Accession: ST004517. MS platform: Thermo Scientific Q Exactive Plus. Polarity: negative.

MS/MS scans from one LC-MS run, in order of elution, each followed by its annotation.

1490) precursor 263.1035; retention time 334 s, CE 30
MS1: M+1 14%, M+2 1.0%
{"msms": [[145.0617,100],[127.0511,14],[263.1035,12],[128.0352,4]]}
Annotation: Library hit: Phenylacetylglutamine; C13H16N2O4; [M-H]-; NC(=O)CCC(NC(=O)Cc1ccccc1)C(=O)O.
Peak assignments: 263.1035 C13H15N2O4- precursor; 145.0617 C5H9N2O3- from *NC(CCC(N)=O)C(=O)O; 128.0352 C5H6NO3- from *C(CCC(N)=O)C(=O)O; 127.0511 C5H7N2O2-

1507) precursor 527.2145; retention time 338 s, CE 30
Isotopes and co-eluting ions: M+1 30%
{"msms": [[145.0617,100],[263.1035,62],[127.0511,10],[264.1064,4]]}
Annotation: Ion formula C26H31N4O8-; adduct and structure open. Likely class: Carboxylic acids and derivatives. Estimated probability 0.99.
Peak assignments: 263.1035 C13H15N2O4-; 145.0617 C5H9N2O3-; 127.0511 C5H7N2O2-

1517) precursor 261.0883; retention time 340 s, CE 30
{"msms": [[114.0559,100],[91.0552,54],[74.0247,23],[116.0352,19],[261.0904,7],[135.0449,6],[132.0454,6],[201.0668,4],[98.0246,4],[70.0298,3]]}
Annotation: C13H13N2O4-; most likely C13H14N2O4 as [M-H]-. No structure assigned. Estimated probability 0.93.
Peak assignments: 261.0904 C13H13N2O4- precursor; 201.0668 C11H9N2O2- loss of C2H4O2; 135.0449 C8H7O2-; 132.0454 C8H6NO-; 116.0352 C4H6NO3-; 114.0559 C5H8NO2-; 91.0552 C7H7-; 74.0247 C2H4NO2-

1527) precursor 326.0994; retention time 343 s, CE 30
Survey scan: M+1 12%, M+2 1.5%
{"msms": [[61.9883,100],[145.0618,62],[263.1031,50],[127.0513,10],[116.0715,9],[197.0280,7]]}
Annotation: Precursor ion composition C13H16N3O7-; no structure assigned.
Peak assignments: 145.0618 C5H9N2O3-; 127.0513 C5H7N2O2-; 116.0715 C5H10NO2-

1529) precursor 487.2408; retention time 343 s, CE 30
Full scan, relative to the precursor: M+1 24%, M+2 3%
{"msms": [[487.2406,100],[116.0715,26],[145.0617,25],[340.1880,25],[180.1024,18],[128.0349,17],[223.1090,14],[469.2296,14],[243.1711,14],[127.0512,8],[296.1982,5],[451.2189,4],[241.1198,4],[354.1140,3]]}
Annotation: C21H35N4O9-; most likely C21H36N4O9 as [M-H]-. No structure assigned. Estimated probability 0.96.
Peak assignments: 487.2406 C21H35N4O9- precursor; 469.2296 C21H33N4O8- loss of H2O; 451.2189 C21H31N4O7- loss of 2 H2O; 340.1880 C16H26N3O5-; 296.1982 C15H26N3O3-; 243.1711 C12H23N2O3-; 241.1198 C11H17N2O4-; 223.1090 C11H15N2O3-; 180.1024 C10H14NO2-; 145.0617 C5H9N2O3-; 128.0349 C5H6NO3-; 127.0512 C5H7N2O2-; 116.0715 C5H10NO2-

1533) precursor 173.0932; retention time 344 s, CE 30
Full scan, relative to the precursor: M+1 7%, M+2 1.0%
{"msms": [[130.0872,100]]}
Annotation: C7H13N2O3-; most likely C7H14N2O3 as [M-H]-. No structure assigned. Estimated probability 0.95.
Candidates for C7H14N2O3 [M-H]-, with the chance of each: 2-(carbamoylamino)-3-methylpentanoic acid, CCC(C)C(NC(N)=O)C(=O)O, p=18%; 5-(carbamoylamino)-2-methylpentanoic acid, CC(CCCNC(N)=O)C(=O)O, p=5%; something else, p=77%
Peak assignments: 130.0872 C6H12NO2- loss of HNCO

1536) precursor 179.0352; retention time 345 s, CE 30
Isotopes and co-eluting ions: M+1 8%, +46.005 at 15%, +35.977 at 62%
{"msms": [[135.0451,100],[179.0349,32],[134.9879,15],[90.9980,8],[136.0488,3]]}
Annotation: Ion formula C9H7O4-; adduct and structure open. May be an in-source fragment. Estimated probability 0.99.
Peak assignments: 179.0349 C9H7O4- precursor; 135.0451 C8H7O2- loss of CO2

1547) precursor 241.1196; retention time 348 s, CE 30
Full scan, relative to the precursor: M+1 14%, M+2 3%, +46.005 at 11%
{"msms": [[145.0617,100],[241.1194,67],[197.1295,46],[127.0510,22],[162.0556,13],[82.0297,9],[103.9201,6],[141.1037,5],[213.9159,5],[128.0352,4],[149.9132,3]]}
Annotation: C11H17N2O4-; most likely C11H18N2O4 as [M-H]-. No structure assigned. Estimated probability 0.92.
Candidates for C11H18N2O4 [M-H]-, with the chance of each: CCC=CCC(=O)NC(CCC(N)=O)C(=O)O (in silico), p=12%; something else, p=88%
Peak assignments: 241.1194 C11H17N2O4- precursor; 197.1295 C10H17N2O2- loss of CO2; 162.0556 C9H8NO2- loss of C2H9NO2; 145.0617 C5H9N2O3- loss of C6H8O; 141.1037 C7H13N2O-; 128.0352 C5H6NO3-; 127.0510 C5H7N2O2-; 82.0297 C4H4NO-

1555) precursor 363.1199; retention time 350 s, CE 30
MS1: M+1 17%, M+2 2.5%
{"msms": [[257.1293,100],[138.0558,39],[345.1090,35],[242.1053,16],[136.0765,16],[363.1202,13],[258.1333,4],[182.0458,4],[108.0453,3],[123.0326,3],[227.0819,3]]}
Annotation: Ion formula probably C17H19N2O7-. Estimated probability 0.57.
Peak assignments: 363.1202 C17H19N2O7- precursor; 345.1090 C17H17N2O6- loss of H2O; 257.1293 C15H17N2O2-; 242.1053 C14H14N2O2-•; 138.0558 C7H8NO2-; 136.0765 C8H10NO-

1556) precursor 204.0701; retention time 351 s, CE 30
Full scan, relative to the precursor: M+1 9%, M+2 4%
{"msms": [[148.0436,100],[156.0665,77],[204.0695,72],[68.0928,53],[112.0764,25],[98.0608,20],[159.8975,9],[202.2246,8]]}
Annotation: Ion formula C8H14NO3S-; adduct and structure open. Estimated probability 1.00.
Peak assignments: 204.0695 C8H14NO3S- precursor; 156.0665 C7H10NO3- loss of CH4S; 148.0436 C5H10NO2S- loss of C3H4O; 112.0764 C6H10NO- loss of C2H4O2S; 98.0608 C5H8NO-

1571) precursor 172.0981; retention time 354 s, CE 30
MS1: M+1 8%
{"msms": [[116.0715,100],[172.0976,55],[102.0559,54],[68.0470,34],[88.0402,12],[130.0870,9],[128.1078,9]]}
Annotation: C8H14NO3-; most likely C8H15NO3 as [M-H]-. No structure assigned. Estimated probability 0.98.
Candidates for C8H15NO3 [M-H]-, with the chance of each: 3-methyl-2-(propanoylamino)butanoic acid, CCC(=O)NC(C(=O)O)C(C)C, p=32%; something else, p=68%
Peak assignments: 172.0976 C8H14NO3- precursor; 130.0870 C6H12NO2- loss of C2H2O; 128.1078 C7H14NO- loss of CO2; 116.0715 C5H10NO2- loss of C3H4O; 102.0559 C4H8NO2- loss of C4H6O; 88.0402 C3H6NO2- loss of C5H8O

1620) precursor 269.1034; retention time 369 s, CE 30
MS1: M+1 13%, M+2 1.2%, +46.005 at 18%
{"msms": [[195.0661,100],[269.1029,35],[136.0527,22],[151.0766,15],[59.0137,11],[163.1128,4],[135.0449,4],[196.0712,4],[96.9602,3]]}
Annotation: Ion formula C13H17O6-; adduct and structure open. Estimated probability 1.00.
Peak assignments: 269.1029 C13H17O6- precursor; 195.0661 C10H11O4- loss of C3H6O2; 163.1128 C11H15O-; 151.0766 C9H11O2-; 136.0527 C8H8O2-•; 135.0449 C8H7O2-; 59.0137 C2H3O2-

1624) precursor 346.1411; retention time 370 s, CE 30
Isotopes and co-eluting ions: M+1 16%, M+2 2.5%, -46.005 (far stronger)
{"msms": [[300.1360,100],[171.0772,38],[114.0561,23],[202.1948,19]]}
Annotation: Ion formula C17H20N3O5-; adduct and structure open. Estimated probability 0.91.
Peak assignments: 300.1360 C16H18N3O3- loss of CH2O2; 171.0772 C7H11N2O3-; 114.0561 C5H8NO2-

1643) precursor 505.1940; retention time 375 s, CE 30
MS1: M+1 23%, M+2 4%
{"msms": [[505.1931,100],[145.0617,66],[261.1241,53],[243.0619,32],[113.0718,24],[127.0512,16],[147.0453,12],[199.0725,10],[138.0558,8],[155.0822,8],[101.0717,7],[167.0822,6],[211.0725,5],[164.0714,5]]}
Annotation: Ion formula C23H29N4O9-; adduct and structure open. Estimated probability 1.00.
Peak assignments: 505.1931 C23H29N4O9- precursor; 261.1241 C14H17N2O3-; 243.0619 C9H11N2O6-; 211.0725 C9H11N2O4-; 199.0725 C8H11N2O4-; 167.0822 C8H11N2O2-; 164.0714 C9H10NO2-; 155.0822 C7H11N2O2-; 147.0453 C9H7O2-; 145.0617 C5H9N2O3-; 138.0558 C7H8NO2-; 127.0512 C5H7N2O2-; 113.0718 C5H9N2O-; 101.0717 C4H9N2O-

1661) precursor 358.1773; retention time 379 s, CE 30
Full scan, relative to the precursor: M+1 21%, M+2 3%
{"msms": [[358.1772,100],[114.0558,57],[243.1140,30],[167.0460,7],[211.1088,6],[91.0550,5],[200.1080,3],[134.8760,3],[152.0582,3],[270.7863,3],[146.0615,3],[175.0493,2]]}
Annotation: Ion formula C19H24N3O4-; adduct and structure open. Likely class: Polypeptides. Estimated probability 0.99.
Peak assignments: 358.1772 C19H24N3O4- precursor; 243.1140 C14H15N2O2-; 211.1088 C10H15N2O3-; 200.1080 C13H14NO-; 167.0460 C7H7N2O3-; 146.0615 C9H8NO-; 114.0558 C5H8NO2-; 91.0550 C7H7-

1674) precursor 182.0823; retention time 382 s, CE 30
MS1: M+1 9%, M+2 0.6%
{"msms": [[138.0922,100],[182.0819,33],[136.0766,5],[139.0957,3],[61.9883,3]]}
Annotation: Ion formula C9H12NO3-; adduct and structure open. Estimated probability 1.00.
Peak assignments: 182.0819 C9H12NO3- precursor; 138.0922 C8H12NO- loss of CO2; 136.0766 C8H10NO- loss of CH2O2

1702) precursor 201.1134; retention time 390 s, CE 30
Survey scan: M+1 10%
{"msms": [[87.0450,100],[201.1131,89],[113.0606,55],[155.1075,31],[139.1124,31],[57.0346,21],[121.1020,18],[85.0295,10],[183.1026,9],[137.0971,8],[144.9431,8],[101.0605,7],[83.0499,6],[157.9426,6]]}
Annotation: Ion formula C10H17O4-; adduct and structure open. Estimated probability 1.00.
Peak assignments: 201.1131 C10H17O4- precursor; 183.1026 C10H15O3- loss of H2O; 155.1075 C9H15O2- loss of CH2O2; 139.1124 C9H15O- loss of CH2O3; 137.0971 C9H13O- loss of CH2O2 + H2O; 121.1020 C9H13- loss of CH4O4; 113.0606 C6H9O2- loss of C4H8O2; 101.0605 C5H9O2-; 87.0450 C4H7O2-; 85.0295 C4H5O2-; 83.0499 C5H7O-; 57.0346 C3H5O-

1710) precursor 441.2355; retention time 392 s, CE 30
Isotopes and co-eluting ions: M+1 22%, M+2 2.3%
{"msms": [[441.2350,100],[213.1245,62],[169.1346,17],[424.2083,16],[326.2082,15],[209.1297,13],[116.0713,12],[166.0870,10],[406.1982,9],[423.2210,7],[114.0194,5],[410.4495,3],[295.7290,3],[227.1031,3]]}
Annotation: C20H33N4O7-; most likely C20H34N4O7 as [M-H]-. No structure assigned. Likely class: Polypeptides. Estimated probability 0.99.
Candidates for C20H34N4O7 [M-H]-, with the chance of each: CC(C)CC(NC(=O)C(N)CC(=O)O)C(=O)N1CCCC1C(=O)NC(C(=O)O)C(C)C (in silico), p=12%; CCC(C)C(NC(=O)C(N)CC(=O)O)C(=O)N1CCCC1C(=O)NC(C(=O)O)C(C)C (in silico), p=10%; something else, p=78%
Peak assignments: 441.2350 C20H33N4O7- precursor; 424.2083 C20H30N3O7- loss of NH3; 406.1982 C20H28N3O6- loss of H2O + NH3; 326.2082 C16H28N3O4-; 227.1031 C10H15N2O4-; 213.1245 C10H17N2O3-; 209.1297 C11H17N2O2-; 169.1346 C9H17N2O-; 166.0870 C9H12NO2-; 116.0713 C5H10NO2-; 114.0194 C4H4NO3-

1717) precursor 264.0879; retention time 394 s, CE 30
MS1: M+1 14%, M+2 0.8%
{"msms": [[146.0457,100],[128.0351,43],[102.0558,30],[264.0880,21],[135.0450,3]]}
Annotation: C13H15NO5, seen as [M-H]-; assigned to N-Phenylacetylglutamic acid, O=C(O)CCC(NC(=O)Cc1ccccc1)C(=O)O. Estimated probability 0.93.
Candidates for C13H15NO5 [M-H]-, with the chance of each: N-Phenylacetylglutamic acid, O=C(O)CCC(NC(=O)Cc1ccccc1)C(=O)O, p=93%; something else, p=7%
Peak assignments: 264.0880 C13H14NO5- precursor; 146.0457 C5H8NO4- from *NC(CCC(=O)O)C(=O)O; 128.0351 C5H6NO3-; 102.0558 C4H8NO2-

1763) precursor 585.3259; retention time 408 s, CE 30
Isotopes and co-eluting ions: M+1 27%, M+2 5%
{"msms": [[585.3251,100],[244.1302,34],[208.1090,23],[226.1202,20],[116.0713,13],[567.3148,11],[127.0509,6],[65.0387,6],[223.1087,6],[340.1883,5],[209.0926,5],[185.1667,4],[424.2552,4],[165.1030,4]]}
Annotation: C26H45N6O9-; most likely C26H46N6O9 as [M-H]-. No structure assigned. Likely class: Carboxylic acids and derivatives. Estimated probability 0.98.
Peak assignments: 585.3251 C26H45N6O9- precursor; 567.3148 C26H43N6O8- loss of H2O; 340.1883 C16H26N3O5-; 244.1302 C10H18N3O4-; 226.1202 C10H16N3O3-; 223.1087 C11H15N2O3-; 209.0926 C10H13N2O3-; 208.1090 C10H14N3O2-; 185.1667 C10H21N2O-; 165.1030 C9H13N2O-; 127.0509 C5H7N2O2-; 116.0713 C5H10NO2-; 65.0387 C5H5-
